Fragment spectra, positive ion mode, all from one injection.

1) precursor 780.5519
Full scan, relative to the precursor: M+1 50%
strong (>30%): 184.073 [C5H15NO4P+]
weak (<5%): 780.552 [C44H79NO8P+ (precursor)] 86.097 [C5H12N+]
Interpretation: Likely formula C44H78NO8P ([M+H]+, ion C44H79NO8P+). Likely class: Glycerophospholipids. Estimated probability 1.00. RT 7.5 min. Collision energy 25.

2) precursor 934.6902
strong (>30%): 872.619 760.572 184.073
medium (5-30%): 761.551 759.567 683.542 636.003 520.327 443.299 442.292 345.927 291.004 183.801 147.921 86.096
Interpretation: No confident match or formula. RT 7.5 min. Collision energy 25.

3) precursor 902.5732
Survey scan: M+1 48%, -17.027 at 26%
strong (>30%): 625.518
medium (5-30%): 605.550 [C39H73O4+] 603.533 601.518 [C39H69O4+] 339.288 109.101 [C8H13+] 95.086 [C7H11+] 81.070 [C6H9+]
weak (<5%): 599.503 [C39H67O4+] 313.273 265.252 121.101 [C9H13+] 91.054 [C7H7+]
Interpretation: Fragments are those of a phosphatidylinositol. Mass fits PI 38:5, C47H81O13P, as [M+NH4]+. RT 7.5 min. Collision energy 25.

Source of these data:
MS platform: Thermo Q Exactive Plus Orbitrap
Run type: pooled QC
Method: positive mode, reversed phase C18
Sample: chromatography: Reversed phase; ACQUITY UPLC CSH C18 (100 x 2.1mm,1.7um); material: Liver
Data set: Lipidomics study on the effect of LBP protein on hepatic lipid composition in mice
